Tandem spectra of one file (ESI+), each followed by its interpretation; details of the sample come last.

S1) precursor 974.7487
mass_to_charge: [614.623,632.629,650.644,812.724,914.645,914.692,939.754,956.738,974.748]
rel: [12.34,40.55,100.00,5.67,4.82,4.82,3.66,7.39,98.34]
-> Main product ions: 650.644 C42H84NO3+, 632.629 C42H82NO2+, 614.623 C42H80NO+. Lipid Hex2Cer 42:1;O2 (C54H103NO13, [M+H]+); chains and positions are not fixed. Estimated probability 0.91. It comes off at 7.9 min.

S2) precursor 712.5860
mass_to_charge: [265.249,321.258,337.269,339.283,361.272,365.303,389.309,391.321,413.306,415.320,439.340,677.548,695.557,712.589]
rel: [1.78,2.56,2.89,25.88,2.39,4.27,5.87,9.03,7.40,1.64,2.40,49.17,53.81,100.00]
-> Ion C45H78NO5+, likely [M+NH4]+ of C45H74O5; structure open. Class: Glycerolipids. Estimated probability 0.96. It comes off at 7.9 min.

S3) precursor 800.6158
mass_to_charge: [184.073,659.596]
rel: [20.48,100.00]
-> Ion formula C45H87NO8P+; adduct and structure open. Class: Glycerophospholipids. Estimated probability 1.00. It comes off at 7.9 min.

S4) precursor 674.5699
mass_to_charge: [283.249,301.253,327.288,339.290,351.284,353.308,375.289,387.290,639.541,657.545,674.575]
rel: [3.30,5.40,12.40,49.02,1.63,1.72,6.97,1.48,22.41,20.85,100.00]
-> Assigned ions: 657.545 C42H73O5+, 339.290 C21H39O3+. Ion C42H76NO5+, likely [M+NH4]+ of C42H72O5; structure open. Class: Glycerolipids. Estimated probability 0.98. It comes off at 8.0 min.

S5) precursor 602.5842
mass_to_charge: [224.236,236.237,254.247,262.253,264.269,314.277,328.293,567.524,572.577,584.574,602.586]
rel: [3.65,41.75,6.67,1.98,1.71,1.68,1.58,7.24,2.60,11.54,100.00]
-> Ion formula C40H76NO2+; adduct and structure open. Estimated probability 0.99. It comes off at 8.0 min.

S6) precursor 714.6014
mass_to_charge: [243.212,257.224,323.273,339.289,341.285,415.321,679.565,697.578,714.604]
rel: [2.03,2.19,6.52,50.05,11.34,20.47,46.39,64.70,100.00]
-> Assigned ions: 697.578 C45H77O5+, 339.289 C21H39O3+. Lipid: DG 18:1_24:5 (C45H76O5, [M+NH4]+). It comes off at 8.2 min.

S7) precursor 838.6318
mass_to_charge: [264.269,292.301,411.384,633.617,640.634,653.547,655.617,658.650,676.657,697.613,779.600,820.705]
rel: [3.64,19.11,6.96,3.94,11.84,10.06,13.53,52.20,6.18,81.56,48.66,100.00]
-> Peaks explained: 697.613 C46H81O4+, 676.657 C44H86NO3+, 658.650 C44H84NO2+, 411.384 C26H51O3+, 292.301 C20H38N+. Fragments are those of a phosphatidylethanolamine. Mass fits PE 43:4, C48H88NO8P, as [M+H]+. It comes off at 8.3 min.

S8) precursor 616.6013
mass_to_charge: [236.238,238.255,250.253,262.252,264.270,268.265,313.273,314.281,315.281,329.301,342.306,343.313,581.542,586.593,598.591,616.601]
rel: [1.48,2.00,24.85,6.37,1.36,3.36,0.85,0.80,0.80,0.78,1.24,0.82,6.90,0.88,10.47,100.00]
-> Ion C41H78NO2+, likely [M+H-H2O]+ of C41H79NO3; structure open. Class: Sphingolipids. Estimated probability 0.97. It comes off at 8.3 min.

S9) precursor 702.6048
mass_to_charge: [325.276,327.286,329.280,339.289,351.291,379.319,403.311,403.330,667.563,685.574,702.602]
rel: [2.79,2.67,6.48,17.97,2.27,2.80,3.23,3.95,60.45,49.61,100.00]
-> Ion formula probably C44H80NO5+. It comes off at 8.3 min.

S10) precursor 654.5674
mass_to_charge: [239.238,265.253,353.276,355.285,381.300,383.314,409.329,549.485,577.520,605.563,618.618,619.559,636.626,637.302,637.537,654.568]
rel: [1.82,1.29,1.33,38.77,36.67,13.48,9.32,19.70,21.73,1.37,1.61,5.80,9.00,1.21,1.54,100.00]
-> Main product ions: 577.520 C37H69O4+, 549.485 C35H65O4+, 381.300 C23H41O4+, 355.285 C21H39O4+. Ion C39H76NO6+, likely [M+NH4]+ of C39H72O6; structure open. Class: Glycerolipids. Estimated probability 0.96. It comes off at 8.4 min.

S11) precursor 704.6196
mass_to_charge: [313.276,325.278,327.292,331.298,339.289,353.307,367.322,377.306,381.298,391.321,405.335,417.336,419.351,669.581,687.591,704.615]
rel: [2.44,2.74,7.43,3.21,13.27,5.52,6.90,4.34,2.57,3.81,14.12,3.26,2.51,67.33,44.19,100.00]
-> Fragments: 687.591 C44H79O5+, 669.581 C44H77O4+, 405.335 C26H45O3+. diacylglycerol; DG 41:4; C44H78O5; [M+NH4]+. It comes off at 8.5 min.

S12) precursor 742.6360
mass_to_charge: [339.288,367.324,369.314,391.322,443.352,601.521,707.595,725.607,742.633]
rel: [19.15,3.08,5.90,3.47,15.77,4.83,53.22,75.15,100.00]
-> Peaks explained: 725.607 C47H81O5+, 707.595 C47H79O4+, 339.288 C21H39O3+. Head-group and chain ions give diacylglycerol: DG 18:1_26:5, C47H80O5, [M+NH4]+. It comes off at 8.6 min.

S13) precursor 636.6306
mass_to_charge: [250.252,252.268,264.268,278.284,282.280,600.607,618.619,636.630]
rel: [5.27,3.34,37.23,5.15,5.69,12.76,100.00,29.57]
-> Lipid: Cer 18:1;O2/23:0 (C41H81NO3, [M+H]+). It comes off at 8.6 min.

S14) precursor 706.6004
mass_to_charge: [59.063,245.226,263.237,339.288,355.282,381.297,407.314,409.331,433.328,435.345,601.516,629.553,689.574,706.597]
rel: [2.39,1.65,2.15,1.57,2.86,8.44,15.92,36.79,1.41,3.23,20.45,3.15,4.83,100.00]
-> Ion formula probably C43H80NO6+. It comes off at 8.6 min.

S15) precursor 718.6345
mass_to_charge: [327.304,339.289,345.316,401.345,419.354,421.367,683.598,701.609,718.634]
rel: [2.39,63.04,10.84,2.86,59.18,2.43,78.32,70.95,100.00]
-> [M+NH4]+ of DG 18:1_24:3, C45H80O5 (rule-based lipid annotation). It comes off at 8.7 min.

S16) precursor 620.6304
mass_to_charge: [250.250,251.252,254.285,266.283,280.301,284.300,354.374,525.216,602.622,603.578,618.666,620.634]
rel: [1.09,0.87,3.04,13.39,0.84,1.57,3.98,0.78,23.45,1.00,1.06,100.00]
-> Ion formula C41H82NO2+; adduct and structure open. Class: Sphingolipids. Estimated probability 1.00. It comes off at 8.8 min.
Candidates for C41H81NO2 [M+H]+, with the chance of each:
  21% CCCCCCCCCCCCCC=CC(O)C(C)NC(=O)CCCCCCCCCCCCCCCCCCCCCC (in silico)
  79% none of these

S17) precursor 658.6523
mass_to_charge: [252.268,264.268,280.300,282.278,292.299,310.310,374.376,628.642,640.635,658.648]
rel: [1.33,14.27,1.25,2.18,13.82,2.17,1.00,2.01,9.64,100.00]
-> Ion formula C44H84NO2+; adduct and structure open. Class: Sphingolipids. Estimated probability 1.00. It comes off at 8.9 min.

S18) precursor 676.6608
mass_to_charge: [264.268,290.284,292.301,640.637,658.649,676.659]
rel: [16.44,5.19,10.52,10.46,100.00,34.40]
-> Main product ions: 658.649 C44H84NO2+, 292.301 C20H38N+, 264.268 C18H34N+. Ion formula C44H86NO3+; adduct and structure open. Class: Sphingolipids. Estimated probability 0.99. It comes off at 8.9 min.

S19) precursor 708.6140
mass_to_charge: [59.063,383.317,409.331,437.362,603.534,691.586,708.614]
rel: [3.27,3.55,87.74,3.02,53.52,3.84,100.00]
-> Main product ions: 691.586 C43H79O6+, 603.534 C39H71O4+, 409.331 C25H45O4+, 383.317 C23H43O4+. Ion C43H82NO6+, likely [M+NH4]+ of C43H78O6; structure open. Class: Glycerolipids. Estimated probability 0.96. It comes off at 8.9 min.

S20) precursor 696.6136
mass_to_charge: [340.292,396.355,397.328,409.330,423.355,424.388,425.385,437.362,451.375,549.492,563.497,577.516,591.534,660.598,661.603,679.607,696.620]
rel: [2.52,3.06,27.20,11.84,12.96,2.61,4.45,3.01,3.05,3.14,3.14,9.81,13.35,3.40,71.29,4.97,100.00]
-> Level 4: C42H82NO6+. It comes off at 9.0 min.

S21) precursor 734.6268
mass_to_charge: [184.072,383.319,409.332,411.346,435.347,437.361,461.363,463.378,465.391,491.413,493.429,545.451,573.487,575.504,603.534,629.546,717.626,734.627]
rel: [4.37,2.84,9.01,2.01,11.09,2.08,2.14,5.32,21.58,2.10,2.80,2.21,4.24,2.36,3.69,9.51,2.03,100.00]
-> triacylglycerol; TG 42:3; C45H80O6; [M+NH4]+. It comes off at 9.1 min.

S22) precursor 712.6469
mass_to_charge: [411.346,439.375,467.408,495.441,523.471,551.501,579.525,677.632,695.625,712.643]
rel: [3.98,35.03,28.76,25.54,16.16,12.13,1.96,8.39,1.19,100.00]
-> Fragments: 551.501 C35H67O4+, 523.471 C33H63O4+, 495.441 C31H59O4+, 467.408 C29H55O4+, 439.375 C27H51O4+, 411.346 C25H47O4+. Ion formula C43H86NO6+; adduct and structure open. Class: Glycerolipids. Estimated probability 1.00. It comes off at 9.5 min.

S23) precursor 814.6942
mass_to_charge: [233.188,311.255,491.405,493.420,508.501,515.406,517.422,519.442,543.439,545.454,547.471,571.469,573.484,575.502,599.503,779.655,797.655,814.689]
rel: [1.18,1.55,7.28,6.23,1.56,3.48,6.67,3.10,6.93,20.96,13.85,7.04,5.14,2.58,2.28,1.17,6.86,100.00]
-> Ion formula C51H92NO6+; adduct and structure open. Class: Glycerolipids. Estimated probability 0.99. It comes off at 9.6 min.

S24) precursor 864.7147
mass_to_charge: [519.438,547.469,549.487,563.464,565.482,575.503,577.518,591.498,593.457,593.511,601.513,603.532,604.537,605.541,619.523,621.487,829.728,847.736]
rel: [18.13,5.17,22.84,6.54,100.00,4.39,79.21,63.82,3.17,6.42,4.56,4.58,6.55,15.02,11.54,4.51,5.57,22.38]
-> Ion C55H94NO6+, likely [M+NH4]+ of C55H90O6; structure open. Class: Glycerolipids. Estimated probability 0.95. It comes off at 9.6 min.

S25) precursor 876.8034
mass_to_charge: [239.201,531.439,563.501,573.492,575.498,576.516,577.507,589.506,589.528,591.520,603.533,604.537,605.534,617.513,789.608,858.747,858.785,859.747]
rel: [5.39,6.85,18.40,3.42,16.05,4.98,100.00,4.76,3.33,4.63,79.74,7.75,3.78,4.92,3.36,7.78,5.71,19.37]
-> Assigned ions: 858.785 C55H104NO5+, 603.533 C39H71O4+, 563.501 C36H67O4+, 239.201 C15H27O2+. Ion formula C55H106NO6+; adduct and structure open. Class: Glycerolipids. Estimated probability 0.97. It comes off at 9.6 min.

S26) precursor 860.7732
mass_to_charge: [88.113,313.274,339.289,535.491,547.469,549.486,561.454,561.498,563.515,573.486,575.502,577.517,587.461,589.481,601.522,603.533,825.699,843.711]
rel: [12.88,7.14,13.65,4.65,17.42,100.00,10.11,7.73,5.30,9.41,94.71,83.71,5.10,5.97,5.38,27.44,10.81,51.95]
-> Fragment formulas: 575.502 C37H67O4+, 549.486 C35H65O4+. Ion formula C54H102NO6+; adduct and structure open. Class: Glycerolipids. Estimated probability 0.95. It comes off at 9.7 min.

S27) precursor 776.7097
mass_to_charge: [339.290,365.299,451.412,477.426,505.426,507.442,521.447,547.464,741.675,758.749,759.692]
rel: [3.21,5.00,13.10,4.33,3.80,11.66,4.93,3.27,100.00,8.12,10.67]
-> Assigned ions: 741.675 C49H89O4+, 507.442 C32H59O4+, 477.426 C31H57O3+, 451.412 C29H55O3+. Ion C49H94NO5+, likely [M+NH4]+ of C49H90O5; structure open. Class: Glycerolipids. Estimated probability 0.96. It comes off at 9.7 min.

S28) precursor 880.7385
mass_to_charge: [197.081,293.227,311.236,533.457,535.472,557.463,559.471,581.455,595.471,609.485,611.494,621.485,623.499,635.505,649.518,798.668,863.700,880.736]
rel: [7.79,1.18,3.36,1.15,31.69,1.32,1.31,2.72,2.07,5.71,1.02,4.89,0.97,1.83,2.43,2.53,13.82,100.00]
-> Formula only (level 4): ion C56H98NO6+; adduct uncertain. It comes off at 9.9 min.

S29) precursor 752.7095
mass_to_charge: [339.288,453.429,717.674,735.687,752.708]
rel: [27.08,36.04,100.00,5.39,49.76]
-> Fragment formulas: 735.687 C47H91O5+, 717.674 C47H89O4+, 453.429 C29H57O3+, 339.288 C21H39O3+. Ion C47H94NO5+, likely [M+NH4]+ of C47H90O5; structure open. Class: Glycerolipids. Estimated probability 1.00. It comes off at 10.0 min.

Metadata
Source: Homo sapiens
Genotype: non-targeting shRNA control
Strain: HuH-7 Lok
Treatment: oleic acid 200 uM
Medium: delipidated serum DMEM
Method: positive mode QTOF lipidomics
Material: cultured hepatoma cells
Time: 24 h
Data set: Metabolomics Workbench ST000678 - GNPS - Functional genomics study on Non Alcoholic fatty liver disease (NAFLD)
Tags: Metabolomics Workbench, ST000678, MS analysis
